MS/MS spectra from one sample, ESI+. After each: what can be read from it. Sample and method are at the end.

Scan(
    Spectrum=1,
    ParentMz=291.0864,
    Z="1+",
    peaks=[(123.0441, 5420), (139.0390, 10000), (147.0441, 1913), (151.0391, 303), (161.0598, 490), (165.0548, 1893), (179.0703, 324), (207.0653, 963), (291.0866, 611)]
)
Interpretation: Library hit: epicatechin; C15H14O6; [M+H]+; Oc1ccc(C2Oc3cc(O)cc(O)c3CC2O)cc1O. Ambiguous: 3`,4,4`,5,7-Pentahydroxyflavan (Oc1cc(O)c2c(c1)OC(c1ccc(O)c(O)c1)CC2O) fits too. Compound class: Phenylpropanoids and polyketides > Flavonoids. Retention 1.1 min.
Peak assignments: m/z 291.0866 C15H15O6+ (precursor); m/z 207.0653 C11H11O4+; m/z 179.0703 C10H11O3+; m/z 165.0548 C9H9O3+; m/z 161.0598 C10H9O2+; m/z 151.0391 C8H7O3+; m/z 147.0441 C9H7O2+; m/z 139.0390 C7H7O3+; m/z 123.0441 C7H7O2+

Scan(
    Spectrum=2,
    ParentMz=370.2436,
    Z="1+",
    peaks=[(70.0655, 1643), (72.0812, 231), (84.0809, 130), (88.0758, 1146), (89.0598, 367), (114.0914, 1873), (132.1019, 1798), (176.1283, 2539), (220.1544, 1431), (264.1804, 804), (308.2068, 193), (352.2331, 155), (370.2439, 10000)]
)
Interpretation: Ion formula C16H36NO8+; adduct and structure open. Retention 0.7 min.
Peak assignments: m/z 370.2439 C16H36NO8+ (precursor); m/z 352.2331 C16H34NO7+; m/z 308.2068 C14H30NO6+; m/z 264.1804 C12H26NO5+; m/z 220.1544 C10H22NO4+; m/z 176.1283 C8H18NO3+; m/z 132.1019 C6H14NO2+; m/z 114.0914 C6H12NO+; m/z 89.0598 C4H9O2+; m/z 88.0758 C4H10NO+; m/z 84.0809 C5H10N+; m/z 72.0812 C4H10N+; m/z 70.0655 C4H8N+

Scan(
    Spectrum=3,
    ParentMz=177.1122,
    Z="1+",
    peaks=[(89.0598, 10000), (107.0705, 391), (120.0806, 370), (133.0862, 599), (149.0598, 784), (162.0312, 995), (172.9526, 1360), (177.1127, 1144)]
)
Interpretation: Ion formula C8H17O4+; adduct and structure open. Retention 0.8 min.
Peak assignments: m/z 177.1127 C8H17O4+ (precursor); m/z 133.0862 C6H13O3+; m/z 89.0598 C4H9O2+

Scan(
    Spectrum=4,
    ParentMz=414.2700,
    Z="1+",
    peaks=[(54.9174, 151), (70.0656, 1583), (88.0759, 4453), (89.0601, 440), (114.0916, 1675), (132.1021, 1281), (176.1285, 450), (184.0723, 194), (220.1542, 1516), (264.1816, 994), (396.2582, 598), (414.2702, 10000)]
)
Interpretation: Formula only (level 4): ion C18H40NO9+; adduct uncertain. Retention 1.8 min.
Peak assignments: m/z 414.2702 C18H40NO9+ (precursor); m/z 264.1816 C12H26NO5+; m/z 220.1542 C10H22NO4+; m/z 176.1285 C8H18NO3+; m/z 132.1021 C6H14NO2+; m/z 114.0916 C6H12NO+; m/z 89.0601 C4H9O2+; m/z 88.0759 C4H10NO+; m/z 70.0656 C4H8N+

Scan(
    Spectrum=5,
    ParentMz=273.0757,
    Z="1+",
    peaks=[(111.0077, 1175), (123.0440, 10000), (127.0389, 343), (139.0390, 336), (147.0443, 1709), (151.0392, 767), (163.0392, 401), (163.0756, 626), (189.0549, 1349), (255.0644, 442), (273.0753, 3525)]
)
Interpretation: Ion formula C15H13O5+; adduct and structure open. Retention 1.3 min.
Peak assignments: m/z 273.0753 C15H13O5+ (precursor); m/z 189.0549 C11H9O3+; m/z 163.0392 C9H7O3+; m/z 151.0392 C8H7O3+; m/z 147.0443 C9H7O2+; m/z 123.0440 C7H7O2+; m/z 111.0077 C5H3O3+

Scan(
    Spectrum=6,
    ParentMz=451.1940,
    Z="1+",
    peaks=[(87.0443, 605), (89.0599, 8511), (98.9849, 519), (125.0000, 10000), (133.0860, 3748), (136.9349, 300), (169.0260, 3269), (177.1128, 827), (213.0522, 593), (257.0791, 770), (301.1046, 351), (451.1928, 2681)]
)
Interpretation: C16H36O12P+; most likely C16H35O12P as [M+H]+. No structure assigned. Class: Organic phosphoric acids and derivatives. Retention 1.7 min.
Possible structures for C16H35O12P [M+H]+ (probability): O=P(O)(O)OCCOCCOCCOCCOCCOCCOCCOCCO (in silico), p=0.10; O=P(O)(OCCOCCOCCOCCO)OCCOCCOCCOCCO (in silico), p=0.06; other, p=0.84
Peak assignments: m/z 451.1928 C16H36O12P+ (precursor); m/z 257.0791 C8H18O7P+; m/z 213.0522 C6H14O6P+; m/z 177.1128 C8H17O4+; m/z 169.0260 C4H10O5P+; m/z 133.0860 C6H13O3+; m/z 125.0000 C2H6O4P+; m/z 98.9849 H4O4P+; m/z 89.0599 C4H9O2+; m/z 87.0443 C4H7O2+

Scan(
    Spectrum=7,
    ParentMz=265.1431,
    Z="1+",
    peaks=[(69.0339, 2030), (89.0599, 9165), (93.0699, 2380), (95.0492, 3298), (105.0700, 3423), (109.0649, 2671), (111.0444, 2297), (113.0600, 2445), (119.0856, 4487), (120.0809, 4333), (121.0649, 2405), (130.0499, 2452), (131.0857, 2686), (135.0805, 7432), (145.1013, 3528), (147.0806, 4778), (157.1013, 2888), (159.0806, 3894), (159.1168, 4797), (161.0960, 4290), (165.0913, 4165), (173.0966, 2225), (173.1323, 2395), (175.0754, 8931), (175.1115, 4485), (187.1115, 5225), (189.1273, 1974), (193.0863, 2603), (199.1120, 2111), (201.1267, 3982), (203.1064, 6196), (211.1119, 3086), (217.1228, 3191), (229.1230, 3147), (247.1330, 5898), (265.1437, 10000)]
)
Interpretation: Level 4: C15H21O4+. Retention 1.5 min.
Peak assignments: m/z 265.1437 C15H21O4+ (precursor); m/z 247.1330 C15H19O3+; m/z 229.1230 C15H17O2+; m/z 217.1228 C14H17O2+; m/z 211.1119 C15H15O+; m/z 203.1064 C13H15O2+; m/z 201.1267 C14H17O+; m/z 199.1120 C14H15O+; m/z 193.0863 C11H13O3+; m/z 189.1273 C13H17O+; m/z 187.1115 C13H15O+; m/z 175.1115 C12H15O+; m/z 175.0754 C11H11O2+; m/z 173.1323 C13H17+; m/z 173.0966 C12H13O+; m/z 165.0913 C10H13O2+; m/z 161.0960 C11H13O+; m/z 159.1168 C12H15+; m/z 159.0806 C11H11O+; m/z 157.1013 C12H13+; m/z 147.0806 C10H11O+; m/z 145.1013 C11H13+; m/z 135.0805 C9H11O+; m/z 131.0857 C10H11+; m/z 121.0649 C8H9O+; m/z 119.0856 C9H11+; m/z 113.0600 C6H9O2+; m/z 111.0444 C6H7O2+; m/z 109.0649 C7H9O+; m/z 105.0700 C8H9+; m/z 95.0492 C6H7O+; m/z 93.0699 C7H9+; m/z 69.0339 C4H5O+

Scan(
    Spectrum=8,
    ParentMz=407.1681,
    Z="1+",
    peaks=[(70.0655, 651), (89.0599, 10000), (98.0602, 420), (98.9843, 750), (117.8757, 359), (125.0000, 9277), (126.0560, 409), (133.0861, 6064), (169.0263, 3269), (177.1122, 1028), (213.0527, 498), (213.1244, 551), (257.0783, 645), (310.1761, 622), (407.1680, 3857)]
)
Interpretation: C14H32O11P+; most likely C14H31O11P as [M+H]+. No structure assigned. Class: Organic phosphoric acids and derivatives. Retention 1.0 min.
Possible structures for C14H31O11P [M+H]+ (probability): O=P(O)(O)OCCOCCOCCOCCOCCOCCOCCO (in silico), p=0.20; other, p=0.80
Peak assignments: m/z 407.1680 C14H32O11P+ (precursor); m/z 257.0783 C8H18O7P+; m/z 213.1244 C8H22O4P+; m/z 213.0527 C6H14O6P+; m/z 177.1122 C8H17O4+; m/z 169.0263 C4H10O5P+; m/z 133.0861 C6H13O3+; m/z 125.0000 C2H6O4P+; m/z 98.9843 H4O4P+; m/z 89.0599 C4H9O2+

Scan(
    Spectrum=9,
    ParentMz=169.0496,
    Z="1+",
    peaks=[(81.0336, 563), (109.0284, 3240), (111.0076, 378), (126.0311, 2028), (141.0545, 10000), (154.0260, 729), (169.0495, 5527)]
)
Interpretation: C8H9O4+; most likely C8H8O4 as [M+H]+. No structure assigned. Retention 1.4 min.
Possible structures for C8H8O4 [M+H]+ (probability): 2,6-Dimethoxyquinone, COC1=CC(=O)C=C(OC)C1=O, p=0.30; 2,5-Dimethoxy-1,4-benzoquinone, COC1=CC(=O)C(OC)=CC1=O, p=0.17; 4,5-dimethoxycyclohexa-3,5-diene-1,2-dione, COC1=CC(=O)C(=O)C=C1OC, p=0.09; 3,5-dimethoxycyclohexa-3,5-diene-1,2-dione, COC1=CC(=O)C(=O)C(OC)=C1, p=0.05; other, p=0.39
Peak assignments: m/z 169.0495 C8H9O4+ (precursor); m/z 141.0545 C7H9O3+; m/z 126.0311 C6H6O3+•; m/z 109.0284 C6H5O2+; m/z 81.0336 C5H5O+

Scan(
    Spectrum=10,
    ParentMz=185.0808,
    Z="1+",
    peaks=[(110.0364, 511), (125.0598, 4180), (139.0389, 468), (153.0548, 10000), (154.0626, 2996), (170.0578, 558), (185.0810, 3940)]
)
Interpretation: [M+H]+ of 3,4,5-Trimethoxyphenol (C9H12O4); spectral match. O(C)c1c(OC)cc(O)cc1OC. Class: Benzenoids > Phenols. Retention 1.5 min.
Peak assignments: m/z 185.0810 C9H13O4+ (precursor); m/z 154.0626 C8H10O3+•; m/z 153.0548 C8H9O3+; m/z 139.0389 C7H7O3+; m/z 125.0598 C7H9O2+

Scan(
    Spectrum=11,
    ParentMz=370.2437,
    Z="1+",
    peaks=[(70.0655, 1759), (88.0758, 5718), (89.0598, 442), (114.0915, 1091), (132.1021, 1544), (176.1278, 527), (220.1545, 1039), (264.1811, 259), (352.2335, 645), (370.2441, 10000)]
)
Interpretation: Ion formula C16H36NO8+; adduct and structure open. Retention 1.0 min.
Peak assignments: m/z 370.2441 C16H36NO8+ (precursor); m/z 352.2335 C16H34NO7+; m/z 264.1811 C12H26NO5+; m/z 220.1545 C10H22NO4+; m/z 176.1278 C8H18NO3+; m/z 132.1021 C6H14NO2+; m/z 114.0915 C6H12NO+; m/z 89.0598 C4H9O2+; m/z 88.0758 C4H10NO+; m/z 70.0655 C4H8N+

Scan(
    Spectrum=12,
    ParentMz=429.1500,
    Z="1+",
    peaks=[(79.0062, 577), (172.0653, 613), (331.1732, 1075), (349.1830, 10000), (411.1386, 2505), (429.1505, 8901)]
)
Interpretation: C14H31NaO11P+; most likely C14H31O11P as [M+Na]+. No structure assigned. Class: Organic phosphoric acids and derivatives. This ion alone may not settle the call. Retention 1.0 min.
Peak assignments: m/z 429.1505 C14H31NaO11P+ (precursor); m/z 411.1386 C14H29NaO10P+; m/z 349.1830 C14H30NaO8+; m/z 331.1732 C14H28NaO7+

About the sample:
Species: Homo sapiens
Acquired on: Q Exactive
Clinical group: Staphylococcus aureus device infection
Time: day 18
Material: saliva swab
Method: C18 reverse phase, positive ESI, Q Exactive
Extract: methanol-water (4:1)
Treatment: bacteriophage therapy with antibiotics
Title: Bacteriophage
Tags: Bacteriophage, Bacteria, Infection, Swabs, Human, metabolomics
